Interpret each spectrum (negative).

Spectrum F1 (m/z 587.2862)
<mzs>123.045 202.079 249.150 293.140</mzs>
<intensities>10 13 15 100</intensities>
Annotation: The ion is C32H43O10-.
Annotated peaks: 293.140 C16H21O5-; 249.150 C15H21O3-; 123.045 C7H7O2-

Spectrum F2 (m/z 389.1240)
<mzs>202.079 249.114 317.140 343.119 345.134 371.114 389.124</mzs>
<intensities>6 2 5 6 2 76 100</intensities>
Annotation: The ion is C20H21O8-.
Annotated peaks: 389.124 C20H21O8- precursor; 371.114 C20H19O7- (loss of H2O); 343.119 C19H19O6- (loss of CH2O2); 317.140 C18H21O5- (loss of C2O3)

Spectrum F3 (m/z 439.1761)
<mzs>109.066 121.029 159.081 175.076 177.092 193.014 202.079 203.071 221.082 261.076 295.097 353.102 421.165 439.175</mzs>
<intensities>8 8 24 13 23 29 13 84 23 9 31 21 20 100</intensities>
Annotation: C25H27O7-; most likely C25H28O7 as [M-H]-. No structure assigned.
Annotated peaks: 439.175 C25H27O7- precursor; 421.165 C25H25O6- (loss of H2O); 295.097 C18H15O4-; 261.076 C14H13O5-; 221.082 C12H13O4-; 203.071 C12H11O3-; 193.014 C9H5O5-; 177.092 C11H13O2-; 175.076 C11H11O2-; 159.081 C11H11O-; 121.029 C7H5O2-; 109.066 C7H9O-

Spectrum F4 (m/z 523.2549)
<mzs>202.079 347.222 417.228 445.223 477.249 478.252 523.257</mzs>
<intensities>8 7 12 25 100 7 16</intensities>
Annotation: The ion is C27H39O10-.
Annotated peaks: 523.257 C27H39O10- precursor; 477.249 C26H37O8- (loss of CH2O2); 445.223 C25H33O7- (loss of C2H6O3); 417.228 C24H33O6-; 347.222 C21H31O4-

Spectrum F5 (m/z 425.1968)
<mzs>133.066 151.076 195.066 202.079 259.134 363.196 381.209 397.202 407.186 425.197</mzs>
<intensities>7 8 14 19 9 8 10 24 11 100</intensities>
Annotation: The ion is C25H29O6-.
Annotated peaks: 425.197 C25H29O6- precursor; 407.186 C25H27O5- (loss of H2O); 397.202 C24H29O5- (loss of CO); 363.196 C24H27O3- (loss of CH2O3); 259.134 C16H19O3-; 195.066 C10H11O4-; 151.076 C9H11O2-; 133.066 C9H9O-

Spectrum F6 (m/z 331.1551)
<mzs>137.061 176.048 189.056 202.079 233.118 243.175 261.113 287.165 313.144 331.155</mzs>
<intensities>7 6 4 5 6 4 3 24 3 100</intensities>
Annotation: C19H23O5-; most likely C19H24O5 as [M-H]-. No structure assigned.
Annotated peaks: 331.155 C19H23O5- precursor; 313.144 C19H21O4- (loss of H2O); 287.165 C18H23O3- (loss of CO2); 261.113 C15H17O4- (loss of C4H6O); 243.175 C17H23O- (loss of C2O4); 233.118 C14H17O3- (loss of C5H6O2); 189.056 C11H9O3-; 176.048 C10H8O3-•; 137.061 C8H9O2-

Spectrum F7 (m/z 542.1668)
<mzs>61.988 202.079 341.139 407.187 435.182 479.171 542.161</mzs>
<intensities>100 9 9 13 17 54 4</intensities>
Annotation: The ion is best explained as C27H28NO11-.
Annotated peaks: 542.161 C27H28NO11- precursor; 435.182 C26H27O6-; 407.187 C25H27O5-; 341.139 C20H21O5-

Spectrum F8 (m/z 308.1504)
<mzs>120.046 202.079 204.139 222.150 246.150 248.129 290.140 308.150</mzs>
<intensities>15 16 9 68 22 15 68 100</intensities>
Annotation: The ion is C16H22NO5-.
Annotated peaks: 308.150 C16H22NO5- precursor; 290.140 C16H20NO4- (loss of H2O); 248.129 C14H18NO3- (loss of C2H4O2); 246.150 C15H20NO2- (loss of CH2O3); 222.150 C13H20NO2- (loss of C3H2O3); 204.139 C13H18NO-; 120.046 C7H6NO-
